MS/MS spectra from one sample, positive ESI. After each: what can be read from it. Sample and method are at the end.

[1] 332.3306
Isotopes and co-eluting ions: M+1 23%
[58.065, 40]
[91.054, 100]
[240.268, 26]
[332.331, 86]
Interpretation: [M]+ of C23H42N: Benzyl-dimethyl-tetradecylammonium, CCCCCCCCCCCCCC[N+](C)(C)Cc1ccccc1, or an isomer much like it. Class: Benzene and substituted derivatives. Estimated probability 0.97. RT 145 s. CE 50.
Peaks: 58.065 C3H8N+; 91.054 C7H7+; 240.268 C16H34N+; 332.331 precursor
Ranked candidates for C23H42N [M]+: Benzyl-dimethyl-tetradecylammonium, CCCCCCCCCCCCCC[N+](C)(C)Cc1ccccc1 (0.97); other (0.03)

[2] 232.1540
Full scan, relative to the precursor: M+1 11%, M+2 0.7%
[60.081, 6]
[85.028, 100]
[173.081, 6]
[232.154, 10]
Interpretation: acylcarnitine; CAR 4:0; C11H21NO4; [M+H]+. The spectrum gives chain length, not branching or attachment site. RT 146 s. CE 50.
Peaks: 60.081 C3H10N+; 85.028 C4H5O2+; 173.081 C8H13O4+; 232.154 precursor

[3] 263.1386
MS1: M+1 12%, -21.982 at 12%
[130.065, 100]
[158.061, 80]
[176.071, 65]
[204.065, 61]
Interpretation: Composition C14H19N2O3+; not identified further. Estimated probability 0.99. RT 146 s. CE 50.
Peaks: 130.065 C9H8N+; 204.065 C11H10NO3+
Ranked candidates for C14H18N2O3 [M]+: C[N+](C)(C)C(Cc1c[nH]c2ccc(O)cc12)C(=O)[O-] (0.21); other (0.79)

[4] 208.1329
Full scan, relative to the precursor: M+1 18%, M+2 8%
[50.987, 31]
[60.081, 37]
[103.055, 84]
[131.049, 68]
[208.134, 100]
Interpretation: Composition C12H18NO2+; not identified further. Estimated probability 1.00. RT 146 s. CE 50.
Peaks: 60.081 C3H10N+; 103.055 C8H7+; 131.049 C9H7O+; 208.134 precursor

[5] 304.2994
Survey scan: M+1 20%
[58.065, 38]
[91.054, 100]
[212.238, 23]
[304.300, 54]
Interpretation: [M]+ of C21H38N: Benzododecinium, CCCCCCCCCCCC[N+](C)(C)Cc1ccccc1, or an isomer much like it. Class: Benzene and substituted derivatives. Estimated probability 0.97. RT 146 s. CE 50.
Peaks: 58.065 C3H8N+; 91.054 C7H7+; 212.238 C14H30N+; 304.300 precursor
Ranked candidates for C21H38N [M]+: Benzododecinium, CCCCCCCCCCCC[N+](C)(C)Cc1ccccc1 (0.97); other (0.03)

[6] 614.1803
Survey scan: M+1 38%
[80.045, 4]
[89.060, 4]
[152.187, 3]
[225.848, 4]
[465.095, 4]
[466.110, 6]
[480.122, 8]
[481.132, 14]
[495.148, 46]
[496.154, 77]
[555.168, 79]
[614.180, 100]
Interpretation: No confident match or formula. RT 146 s. CE 50.

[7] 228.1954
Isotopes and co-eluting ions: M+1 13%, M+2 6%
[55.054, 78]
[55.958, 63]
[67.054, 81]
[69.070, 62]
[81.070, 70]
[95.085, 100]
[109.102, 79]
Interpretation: Composition C13H26NO2+; not identified further. Estimated probability 1.00. RT 145 s. CE 50.
Peaks: 55.054 C4H7+; 67.054 C5H7+; 69.070 C5H9+; 81.070 C6H9+; 95.085 C7H11+; 109.102 C8H13+

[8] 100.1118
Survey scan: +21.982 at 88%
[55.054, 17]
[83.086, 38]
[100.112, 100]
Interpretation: Composition C6H14N+; not identified further. Estimated probability 1.00. RT 145 s. CE 50.
Peaks: 55.054 C4H7+; 83.086 C6H11+; 100.112 precursor

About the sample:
Species: Homo sapiens (uninfected)
Acquired on: Thermo Orbitrap Exploris 240
Time: 8 h
Material: red blood cells
Health: uninfected
Dose: 41 µM
Sample: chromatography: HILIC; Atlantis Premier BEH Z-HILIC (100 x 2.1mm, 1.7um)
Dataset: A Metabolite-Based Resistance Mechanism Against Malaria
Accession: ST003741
